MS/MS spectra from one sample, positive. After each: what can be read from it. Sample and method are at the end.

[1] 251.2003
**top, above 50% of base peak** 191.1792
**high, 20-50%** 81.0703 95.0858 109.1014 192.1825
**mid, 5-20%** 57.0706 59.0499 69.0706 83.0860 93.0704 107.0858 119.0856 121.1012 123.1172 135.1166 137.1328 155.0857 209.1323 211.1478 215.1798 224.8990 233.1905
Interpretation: C16H27O2+; most likely C16H26O2 as [M+H]+. No structure assigned. Elutes at 844 s.
Peak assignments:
- 57.0706: C4H9+
- 59.0499: C3H7O+
- 69.0706: C5H9+
- 81.0703: C6H9+
- 83.0860: C6H11+
- 93.0704: C7H9+
- 95.0858: C7H11+
- 107.0858: C8H11+
- 109.1014: C8H13+
- 119.0856: C9H11+
- 137.1328: C10H17+
- 191.1792: C14H23+ (C2H4O2 lost)
- 215.1798: C16H23+ (2 H2O lost)
- 233.1905: C16H25O+ (H2O lost)
Ranked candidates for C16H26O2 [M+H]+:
- Sclareolide, CC1(C)CCCC2(C)C1CCC1(C)OC(=O)CC12 (38%)
- CC1CCC2C(C)(C)CCCC23CC(=O)OC13C (4%)
- CC1CC2C(C)(C)CCCC2(C)C2CC(=O)OC12 (4%)
- CC1CCCC2(C)C1CCC(C)C21CCC(=O)O1 (3%)
- other (51%)

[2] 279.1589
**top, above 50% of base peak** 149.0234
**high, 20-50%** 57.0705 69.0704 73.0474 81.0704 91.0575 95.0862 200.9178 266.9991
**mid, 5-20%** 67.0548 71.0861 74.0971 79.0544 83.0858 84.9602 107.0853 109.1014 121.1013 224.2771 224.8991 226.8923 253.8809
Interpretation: The ion is C16H23O4+. Elutes at 847 s.
Peak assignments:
- 57.0705: C4H9+
- 67.0548: C5H7+
- 69.0704: C5H9+
- 71.0861: C5H11+
- 79.0544: C6H7+
- 81.0704: C6H9+
- 83.0858: C6H11+
- 95.0862: C7H11+
- 107.0853: C8H11+
- 109.1014: C8H13+
- 149.0234: C8H5O3+

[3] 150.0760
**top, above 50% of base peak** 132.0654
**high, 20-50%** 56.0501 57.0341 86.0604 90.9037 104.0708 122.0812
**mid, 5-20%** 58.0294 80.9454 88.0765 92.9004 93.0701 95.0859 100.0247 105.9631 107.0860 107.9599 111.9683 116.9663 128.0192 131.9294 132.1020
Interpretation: C5H12NO4+; most likely C5H11NO4 as [M+H]+. No structure assigned. Elutes at 848 s.
Peak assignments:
- 56.0501: C3H6N+ (C2H6O4 lost)
- 57.0341: C3H5O+ (C2H7NO3 lost)
- 58.0294: C2H4NO+ (C3H8O3 lost)
- 86.0604: C4H8NO+ (CH2O2 + H2O lost)
- 88.0765: C4H10NO+ (CH2O3 lost)
- 104.0708: C4H10NO2+ (CH2O2 lost)
- 122.0812: C4H12NO3+ (CO lost)
- 132.0654: C5H10NO3+ (H2O lost)

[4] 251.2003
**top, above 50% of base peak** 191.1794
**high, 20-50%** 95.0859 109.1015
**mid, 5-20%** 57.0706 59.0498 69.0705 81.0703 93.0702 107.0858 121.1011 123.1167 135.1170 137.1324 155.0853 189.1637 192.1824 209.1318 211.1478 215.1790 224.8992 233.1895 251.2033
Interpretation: C16H27O2+; most likely C16H26O2 as [M+H]+. No structure assigned. Elutes at 849 s.
Peak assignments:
- 57.0706: C4H9+
- 59.0498: C3H7O+
- 69.0705: C5H9+
- 81.0703: C6H9+
- 93.0702: C7H9+
- 95.0859: C7H11+
- 107.0858: C8H11+
- 109.1015: C8H13+
- 137.1324: C10H17+
- 189.1637: C14H21+ (C2H6O2 lost)
- 191.1794: C14H23+ (C2H4O2 lost)
- 215.1790: C16H23+ (2 H2O lost)
- 233.1895: C16H25O+ (H2O lost)
- 251.2033: precursor
Ranked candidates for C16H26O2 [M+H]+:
- Sclareolide, CC1(C)CCCC2(C)C1CCC1(C)OC(=O)CC12 (38%)
- CC1CCC2C(C)(C)CCCC23CC(=O)OC13C (4%)
- CC1CC2C(C)(C)CCCC2(C)C2CC(=O)OC12 (4%)
- CC1CCCC2(C)C1CCC(C)C21CCC(=O)O1 (3%)
- other (51%)

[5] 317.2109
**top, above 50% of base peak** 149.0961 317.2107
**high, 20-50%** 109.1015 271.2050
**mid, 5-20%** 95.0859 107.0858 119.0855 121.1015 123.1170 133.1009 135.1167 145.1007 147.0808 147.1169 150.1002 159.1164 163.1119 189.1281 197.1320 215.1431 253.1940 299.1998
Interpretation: C20H29O3+; most likely C20H28O3 as [M+H]+. No structure assigned. Likely class: Prenol lipids. Elutes at 851 s.
Peak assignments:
- 95.0859: C7H11+
- 107.0858: C8H11+
- 109.1015: C8H13+
- 119.0855: C9H11+
- 147.0808: C10H11O+
- 163.1119: C11H15O+
- 189.1281: C13H17O+
- 197.1320: C15H17+
- 215.1431: C15H19O+
- 317.2107: precursor
Ranked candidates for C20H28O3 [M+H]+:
- CC(C)C1C=CC2=C(CCC3C(C)(C(=O)O)CCCC23C)C1=O (26%)
- C=CC1(C)CC2CCC3C(C)(C(=O)O)CCCC3(C)C2=CC1=O (13%)
- CC(C)C1=CC2=CCC3C(C)(C(=O)O)CCCC3(C)C2CC1=O (11%)
- C=C1C(=O)C23CCC1CC2C1(C)CCCC(C)(C(=O)O)C1CC3 (7%)
- CC1=CC23CCC4C(C)(C(=O)O)CCCC4(C)C2CC1C(=O)C3 (4%)
- other (39%)

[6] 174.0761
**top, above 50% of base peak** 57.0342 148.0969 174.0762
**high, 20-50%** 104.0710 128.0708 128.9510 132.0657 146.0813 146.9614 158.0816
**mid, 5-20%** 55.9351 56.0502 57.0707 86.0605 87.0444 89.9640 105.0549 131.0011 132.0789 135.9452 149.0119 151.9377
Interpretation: The ion is C7H12NO4+. Elutes at 852 s.
Peak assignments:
- 56.0502: C3H6N+
- 57.0342: C3H5O+
- 57.0707: C4H9+
- 86.0605: C4H8NO+ (C3H4O3 lost)
- 87.0444: C4H7O2+ (C3H5NO2 lost)
- 104.0710: C4H10NO2+ (C3H2O2 lost)
- 105.0549: C4H9O3+ (C3H3NO lost)
- 128.0708: C6H10NO2+ (CH2O2 lost)
- 132.0657: C5H10NO3+ (C2H2O lost)
- 146.0813: C6H12NO3+ (CO lost)
- 174.0762: precursor

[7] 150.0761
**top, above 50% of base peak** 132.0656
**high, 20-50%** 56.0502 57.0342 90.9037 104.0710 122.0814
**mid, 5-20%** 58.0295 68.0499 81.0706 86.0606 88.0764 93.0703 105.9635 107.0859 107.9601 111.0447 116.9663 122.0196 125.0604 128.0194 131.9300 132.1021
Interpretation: C5H12NO4+; most likely C5H11NO4 as [M+H]+. No structure assigned. Elutes at 853 s.
Peak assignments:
- 56.0502: C3H6N+ (C2H6O4 lost)
- 57.0342: C3H5O+ (C2H7NO3 lost)
- 58.0295: C2H4NO+ (C3H8O3 lost)
- 68.0499: C4H6N+ (CH6O4 lost)
- 86.0606: C4H8NO+ (CH2O2 + H2O lost)
- 88.0764: C4H10NO+ (CH2O3 lost)
- 104.0710: C4H10NO2+ (CH2O2 lost)
- 122.0814: C4H12NO3+ (CO lost)
- 132.0656: C5H10NO3+ (H2O lost)

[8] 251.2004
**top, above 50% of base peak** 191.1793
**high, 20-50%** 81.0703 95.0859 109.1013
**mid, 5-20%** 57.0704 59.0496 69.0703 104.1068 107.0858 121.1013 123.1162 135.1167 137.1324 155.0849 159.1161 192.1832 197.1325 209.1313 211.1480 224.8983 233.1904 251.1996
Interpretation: C16H27O2+; most likely C16H26O2 as [M+H]+. No structure assigned. Elutes at 854 s.
Peak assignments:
- 57.0704: C4H9+
- 59.0496: C3H7O+
- 69.0703: C5H9+
- 81.0703: C6H9+
- 95.0859: C7H11+
- 107.0858: C8H11+
- 109.1013: C8H13+
- 137.1324: C10H17+
- 191.1793: C14H23+ (C2H4O2 lost)
- 233.1904: C16H25O+ (H2O lost)
- 251.1996: precursor
Ranked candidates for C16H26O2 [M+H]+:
- Sclareolide, CC1(C)CCCC2(C)C1CCC1(C)OC(=O)CC12 (38%)
- CC1CCC2C(C)(C)CCCC23CC(=O)OC13C (4%)
- CC1CC2C(C)(C)CCCC2(C)C2CC(=O)OC12 (4%)
- CC1CCCC2(C)C1CCC(C)C21CCC(=O)O1 (3%)
- other (51%)

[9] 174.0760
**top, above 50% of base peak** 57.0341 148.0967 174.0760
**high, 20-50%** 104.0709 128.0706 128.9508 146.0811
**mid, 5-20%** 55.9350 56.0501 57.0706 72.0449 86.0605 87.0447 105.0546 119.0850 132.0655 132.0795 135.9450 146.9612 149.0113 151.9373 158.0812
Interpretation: The ion is C7H12NO4+. Elutes at 857 s.
Peak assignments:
- 56.0501: C3H6N+
- 57.0341: C3H5O+
- 57.0706: C4H9+
- 72.0449: C3H6NO+
- 86.0605: C4H8NO+ (C3H4O3 lost)
- 87.0447: C4H7O2+ (C3H5NO2 lost)
- 104.0709: C4H10NO2+ (C3H2O2 lost)
- 105.0546: C4H9O3+ (C3H3NO lost)
- 128.0706: C6H10NO2+ (CH2O2 lost)
- 132.0655: C5H10NO3+ (C2H2O lost)
- 146.0811: C6H12NO3+ (CO lost)
- 174.0760: precursor

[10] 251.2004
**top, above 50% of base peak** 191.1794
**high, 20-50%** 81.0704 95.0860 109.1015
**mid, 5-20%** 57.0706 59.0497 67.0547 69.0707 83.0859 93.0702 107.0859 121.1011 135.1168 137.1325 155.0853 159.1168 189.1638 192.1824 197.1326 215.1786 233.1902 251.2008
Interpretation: C16H27O2+; most likely C16H26O2 as [M+H]+. No structure assigned. Elutes at 859 s.
Peak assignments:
- 57.0706: C4H9+
- 59.0497: C3H7O+
- 67.0547: C5H7+
- 69.0707: C5H9+
- 81.0704: C6H9+
- 83.0859: C6H11+
- 93.0702: C7H9+
- 95.0860: C7H11+
- 107.0859: C8H11+
- 109.1015: C8H13+
- 137.1325: C10H17+
- 189.1638: C14H21+ (C2H6O2 lost)
- 191.1794: C14H23+ (C2H4O2 lost)
- 233.1902: C16H25O+ (H2O lost)
- 251.2008: precursor
Ranked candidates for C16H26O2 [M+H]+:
- Sclareolide, CC1(C)CCCC2(C)C1CCC1(C)OC(=O)CC12 (38%)
- CC1CCC2C(C)(C)CCCC23CC(=O)OC13C (4%)
- CC1CC2C(C)(C)CCCC2(C)C2CC(=O)OC12 (4%)
- CC1CCCC2(C)C1CCC(C)C21CCC(=O)O1 (3%)
- other (51%)

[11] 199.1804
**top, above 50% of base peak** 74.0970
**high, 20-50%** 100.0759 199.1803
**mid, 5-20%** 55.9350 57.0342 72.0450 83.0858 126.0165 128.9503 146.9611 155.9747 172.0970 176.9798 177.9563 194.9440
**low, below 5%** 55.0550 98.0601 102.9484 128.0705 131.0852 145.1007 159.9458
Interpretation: C11H23N2O+; most likely C11H22N2O as [M+H]+. No structure assigned. Likely class: Organic carbonic acids and derivatives. Elutes at 860 s.
Peak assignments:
- 55.0550: C4H7+
- 57.0342: C3H5O+
- 72.0450: C3H6NO+
- 74.0970: C4H12N+
- 83.0858: C6H11+
- 98.0601: C5H8NO+
- 100.0759: C5H10NO+ (C6H13N lost)
- 199.1803: precursor
Ranked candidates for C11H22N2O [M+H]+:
- 3-cyclohexyl-1,1-diethylurea, CCN(CC)C(=O)NC1CCCCC1 (45%)
- other (55%)

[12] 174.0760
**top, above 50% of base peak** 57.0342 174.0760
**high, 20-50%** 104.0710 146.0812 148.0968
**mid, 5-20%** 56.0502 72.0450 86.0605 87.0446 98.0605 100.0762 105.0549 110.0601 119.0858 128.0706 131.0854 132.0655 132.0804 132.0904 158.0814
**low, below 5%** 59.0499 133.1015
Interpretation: The ion is C7H12NO4+. Elutes at 863 s.
Peak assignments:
- 56.0502: C3H6N+
- 57.0342: C3H5O+
- 59.0499: C3H7O+
- 72.0450: C3H6NO+
- 86.0605: C4H8NO+ (C3H4O3 lost)
- 87.0446: C4H7O2+ (C3H5NO2 lost)
- 98.0605: C5H8NO+ (C2H4O3 lost)
- 100.0762: C5H10NO+ (C2H2O3 lost)
- 104.0710: C4H10NO2+ (C3H2O2 lost)
- 105.0549: C4H9O3+ (C3H3NO lost)
- 110.0601: C6H8NO+ (CH2O2 + H2O lost)
- 128.0706: C6H10NO2+ (CH2O2 lost)
- 132.0655: C5H10NO3+ (C2H2O lost)
- 146.0812: C6H12NO3+ (CO lost)
- 174.0760: precursor
Ranked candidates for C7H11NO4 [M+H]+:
- 2-(2-oxobutanoylamino)propanoic acid, CCC(=O)C(=O)NC(C)C(=O)O (19%)
- other (81%)

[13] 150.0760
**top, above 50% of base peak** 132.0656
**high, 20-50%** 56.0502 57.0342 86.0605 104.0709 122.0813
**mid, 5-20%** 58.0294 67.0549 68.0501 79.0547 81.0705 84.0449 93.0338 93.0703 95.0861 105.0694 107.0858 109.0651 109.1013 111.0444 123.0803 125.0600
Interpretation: C5H12NO4+; most likely C5H11NO4 as [M+H]+. No structure assigned. Elutes at 864 s.
Peak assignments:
- 56.0502: C3H6N+ (C2H6O4 lost)
- 57.0342: C3H5O+ (C2H7NO3 lost)
- 58.0294: C2H4NO+ (C3H8O3 lost)
- 68.0501: C4H6N+ (CH6O4 lost)
- 84.0449: C4H6NO+ (CH6O3 lost)
- 86.0605: C4H8NO+ (CH2O2 + H2O lost)
- 104.0709: C4H10NO2+ (CH2O2 lost)
- 122.0813: C4H12NO3+ (CO lost)
- 132.0656: C5H10NO3+ (H2O lost)

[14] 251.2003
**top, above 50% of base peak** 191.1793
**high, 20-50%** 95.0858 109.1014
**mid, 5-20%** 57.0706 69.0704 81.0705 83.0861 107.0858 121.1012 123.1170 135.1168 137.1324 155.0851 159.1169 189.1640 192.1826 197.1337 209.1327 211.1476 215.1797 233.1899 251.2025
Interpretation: C16H27O2+; most likely C16H26O2 as [M+H]+. No structure assigned. Elutes at 865 s.
Peak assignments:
- 57.0706: C4H9+
- 69.0704: C5H9+
- 81.0705: C6H9+
- 83.0861: C6H11+
- 95.0858: C7H11+
- 107.0858: C8H11+
- 109.1014: C8H13+
- 137.1324: C10H17+
- 189.1640: C14H21+ (C2H6O2 lost)
- 191.1793: C14H23+ (C2H4O2 lost)
- 215.1797: C16H23+ (2 H2O lost)
- 233.1899: C16H25O+ (H2O lost)
- 251.2025: precursor
Ranked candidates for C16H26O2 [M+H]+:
- Sclareolide, CC1(C)CCCC2(C)C1CCC1(C)OC(=O)CC12 (37%)
- CC1CCC2C(C)(C)CCCC23CC(=O)OC13C (4%)
- CC1CC2C(C)(C)CCCC2(C)C2CC(=O)OC12 (4%)
- CC1CCCC2(C)C1CCC(C)C21CCC(=O)O1 (3%)
- other (52%)

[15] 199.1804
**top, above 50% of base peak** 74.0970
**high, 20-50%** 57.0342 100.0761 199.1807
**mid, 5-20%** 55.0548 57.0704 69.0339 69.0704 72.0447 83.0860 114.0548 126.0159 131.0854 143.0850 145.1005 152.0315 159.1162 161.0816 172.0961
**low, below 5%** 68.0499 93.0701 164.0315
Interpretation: C11H23N2O+; most likely C11H22N2O as [M+H]+. No structure assigned. Likely class: Organic carbonic acids and derivatives. Elutes at 866 s.
Peak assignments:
- 55.0548: C4H7+
- 57.0342: C3H5O+
- 57.0704: C4H9+
- 68.0499: C4H6N+
- 69.0339: C4H5O+
- 69.0704: C5H9+
- 72.0447: C3H6NO+
- 74.0970: C4H12N+
- 83.0860: C6H11+
- 93.0701: C7H9+
- 100.0761: C5H10NO+ (C6H13N lost)
- 199.1807: precursor
Ranked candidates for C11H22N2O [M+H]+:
- 3-cyclohexyl-1,1-diethylurea, CCN(CC)C(=O)NC1CCCCC1 (29%)
- other (71%)

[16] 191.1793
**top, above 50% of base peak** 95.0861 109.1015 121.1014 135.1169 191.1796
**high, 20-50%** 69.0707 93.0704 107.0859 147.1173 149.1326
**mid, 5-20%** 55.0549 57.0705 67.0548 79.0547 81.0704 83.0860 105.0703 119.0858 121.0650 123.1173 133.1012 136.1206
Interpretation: The ion is C14H23+. Elutes at 866 s.
Peak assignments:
- 55.0549: C4H7+
- 57.0705: C4H9+
- 67.0548: C5H7+
- 69.0707: C5H9+
- 79.0547: C6H7+
- 81.0704: C6H9+
- 83.0860: C6H11+
- 93.0704: C7H9+ (C7H14 lost)
- 95.0861: C7H11+ (C7H12 lost)
- 105.0703: C8H9+ (C6H14 lost)
- 107.0859: C8H11+ (C6H12 lost)
- 109.1015: C8H13+ (C6H10 lost)
- 119.0858: C9H11+ (C5H12 lost)
- 149.1326: C11H17+ (C3H6 lost)
- 191.1796: precursor

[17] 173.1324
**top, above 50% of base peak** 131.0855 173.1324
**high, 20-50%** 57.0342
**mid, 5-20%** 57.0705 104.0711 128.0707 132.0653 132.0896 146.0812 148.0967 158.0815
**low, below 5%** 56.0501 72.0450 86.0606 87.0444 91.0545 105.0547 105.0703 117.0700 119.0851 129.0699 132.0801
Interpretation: The ion is C13H17+. May be an in-source fragment. Elutes at 868 s.
Peak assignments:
- 57.0705: C4H9+

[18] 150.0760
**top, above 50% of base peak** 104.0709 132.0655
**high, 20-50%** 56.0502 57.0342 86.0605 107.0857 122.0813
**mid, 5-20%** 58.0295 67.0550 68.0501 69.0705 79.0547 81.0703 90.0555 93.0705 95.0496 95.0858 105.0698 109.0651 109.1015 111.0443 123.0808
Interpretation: C5H12NO4+; most likely C5H11NO4 as [M+H]+. No structure assigned. Elutes at 869 s.
Peak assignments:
- 56.0502: C3H6N+ (C2H6O4 lost)
- 57.0342: C3H5O+ (C2H7NO3 lost)
- 58.0295: C2H4NO+ (C3H8O3 lost)
- 68.0501: C4H6N+ (CH6O4 lost)
- 86.0605: C4H8NO+ (CH2O2 + H2O lost)
- 90.0555: C3H8NO2+ (C2H4O2 lost)
- 104.0709: C4H10NO2+ (CH2O2 lost)
- 122.0813: C4H12NO3+ (CO lost)
- 132.0655: C5H10NO3+ (H2O lost)

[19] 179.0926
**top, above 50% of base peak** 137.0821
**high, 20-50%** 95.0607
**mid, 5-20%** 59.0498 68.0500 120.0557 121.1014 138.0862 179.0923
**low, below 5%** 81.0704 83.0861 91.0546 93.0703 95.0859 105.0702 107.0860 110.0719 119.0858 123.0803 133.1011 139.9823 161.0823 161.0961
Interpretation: The ion is C8H11N4O+. Elutes at 870 s.
Peak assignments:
- 59.0498: C3H7O+
- 68.0500: C4H6N+
- 95.0607: C5H7N2+ (C3H4N2O lost)
- 110.0719: C5H8N3+ (C3H3NO lost)
- 120.0557: C6H6N3+ (C2H5NO lost)
- 137.0821: C6H9N4+ (C2H2O lost)
- 179.0923: precursor

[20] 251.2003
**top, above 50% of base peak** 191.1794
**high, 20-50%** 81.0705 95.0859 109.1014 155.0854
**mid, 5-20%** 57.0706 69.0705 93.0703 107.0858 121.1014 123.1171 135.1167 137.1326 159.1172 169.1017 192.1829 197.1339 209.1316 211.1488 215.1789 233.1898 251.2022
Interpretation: C16H27O2+; most likely C16H26O2 as [M+H]+. No structure assigned. Elutes at 871 s.
Peak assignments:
- 57.0706: C4H9+
- 69.0705: C5H9+
- 81.0705: C6H9+
- 93.0703: C7H9+
- 95.0859: C7H11+
- 107.0858: C8H11+
- 109.1014: C8H13+
- 137.1326: C10H17+
- 191.1794: C14H23+ (C2H4O2 lost)
- 215.1789: C16H23+ (2 H2O lost)
- 233.1898: C16H25O+ (H2O lost)
- 251.2022: precursor
Ranked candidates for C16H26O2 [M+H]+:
- Sclareolide, CC1(C)CCCC2(C)C1CCC1(C)OC(=O)CC12 (37%)
- CC1CCC2C(C)(C)CCCC23CC(=O)OC13C (4%)
- CC1CC2C(C)(C)CCCC2(C)C2CC(=O)OC12 (4%)
- CC1CCCC2(C)C1CCC(C)C21CCC(=O)O1 (3%)
- other (52%)

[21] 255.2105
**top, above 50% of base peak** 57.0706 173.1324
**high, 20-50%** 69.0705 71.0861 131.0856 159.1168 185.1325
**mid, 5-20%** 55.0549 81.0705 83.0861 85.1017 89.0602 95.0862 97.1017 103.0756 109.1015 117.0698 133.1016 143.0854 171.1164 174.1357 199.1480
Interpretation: The ion is C19H27+. Elutes at 871 s.
Peak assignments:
- 55.0549: C4H7+
- 57.0706: C4H9+
- 69.0705: C5H9+
- 71.0861: C5H11+
- 81.0705: C6H9+
- 83.0861: C6H11+
- 85.1017: C6H13+
- 95.0862: C7H11+
- 97.1017: C7H13+
- 109.1015: C8H13+
- 117.0698: C9H9+
- 143.0854: C11H11+
- 171.1164: C13H15+ (C6H12 lost)
- 185.1325: C14H17+ (C5H10 lost)
- 199.1480: C15H19+ (C4H8 lost)

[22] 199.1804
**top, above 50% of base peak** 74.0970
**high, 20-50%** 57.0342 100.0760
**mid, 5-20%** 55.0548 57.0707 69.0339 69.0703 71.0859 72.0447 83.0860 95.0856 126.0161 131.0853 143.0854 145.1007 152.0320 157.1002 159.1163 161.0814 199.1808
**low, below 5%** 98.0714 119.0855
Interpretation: C11H23N2O+; most likely C11H22N2O as [M+H]+. No structure assigned. Likely class: Organic carbonic acids and derivatives. Elutes at 872 s.
Peak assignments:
- 55.0548: C4H7+
- 57.0342: C3H5O+
- 57.0707: C4H9+
- 69.0339: C4H5O+
- 69.0703: C5H9+
- 71.0859: C5H11+
- 72.0447: C3H6NO+
- 74.0970: C4H12N+
- 83.0860: C6H11+
- 95.0856: C7H11+
- 100.0760: C5H10NO+ (C6H13N lost)
- 199.1808: precursor
Ranked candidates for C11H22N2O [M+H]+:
- 3-cyclohexyl-1,1-diethylurea, CCN(CC)C(=O)NC1CCCCC1 (29%)
- other (71%)

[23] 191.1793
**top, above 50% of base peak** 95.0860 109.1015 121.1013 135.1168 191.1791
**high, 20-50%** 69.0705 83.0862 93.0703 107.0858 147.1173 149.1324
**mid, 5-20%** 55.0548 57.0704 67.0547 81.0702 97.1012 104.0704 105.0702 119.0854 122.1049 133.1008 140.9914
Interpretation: The ion is C14H23+. Elutes at 872 s.
Peak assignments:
- 55.0548: C4H7+
- 57.0704: C4H9+
- 67.0547: C5H7+
- 69.0705: C5H9+
- 81.0702: C6H9+
- 83.0862: C6H11+
- 93.0703: C7H9+ (C7H14 lost)
- 95.0860: C7H11+ (C7H12 lost)
- 97.1012: C7H13+ (C7H10 lost)
- 105.0702: C8H9+ (C6H14 lost)
- 107.0858: C8H11+ (C6H12 lost)
- 109.1015: C8H13+ (C6H10 lost)
- 119.0854: C9H11+ (C5H12 lost)
- 149.1324: C11H17+ (C3H6 lost)
- 191.1791: precursor

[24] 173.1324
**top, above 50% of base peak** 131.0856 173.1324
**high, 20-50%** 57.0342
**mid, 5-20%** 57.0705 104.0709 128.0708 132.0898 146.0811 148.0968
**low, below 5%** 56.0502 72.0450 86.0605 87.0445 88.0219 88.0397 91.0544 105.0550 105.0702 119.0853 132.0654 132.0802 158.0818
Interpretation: The ion is C13H17+. May be an in-source fragment. Elutes at 873 s.
Peak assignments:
- 57.0705: C4H9+

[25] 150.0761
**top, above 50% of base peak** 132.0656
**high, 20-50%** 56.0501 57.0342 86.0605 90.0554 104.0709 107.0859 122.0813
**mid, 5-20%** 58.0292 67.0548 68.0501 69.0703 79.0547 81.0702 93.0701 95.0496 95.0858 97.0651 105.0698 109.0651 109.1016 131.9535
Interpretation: C5H12NO4+; most likely C5H11NO4 as [M+H]+. No structure assigned. Elutes at 875 s.
Peak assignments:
- 56.0501: C3H6N+ (C2H6O4 lost)
- 57.0342: C3H5O+ (C2H7NO3 lost)
- 58.0292: C2H4NO+ (C3H8O3 lost)
- 68.0501: C4H6N+ (CH6O4 lost)
- 86.0605: C4H8NO+ (CH2O2 + H2O lost)
- 90.0554: C3H8NO2+ (C2H4O2 lost)
- 104.0709: C4H10NO2+ (CH2O2 lost)
- 122.0813: C4H12NO3+ (CO lost)
- 132.0656: C5H10NO3+ (H2O lost)

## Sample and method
Source given for the study: environmental samples
Acquired on: Q Exactive HF
Study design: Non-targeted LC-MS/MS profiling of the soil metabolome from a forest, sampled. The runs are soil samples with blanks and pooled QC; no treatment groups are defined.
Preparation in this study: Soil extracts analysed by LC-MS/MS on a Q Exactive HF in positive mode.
Method: positive mode LC-MS/MS, Q Exactive HF
Setting: forest
Material: forest soil
Project: Tuebingen Forest Soil Meta-Metabolome
Repository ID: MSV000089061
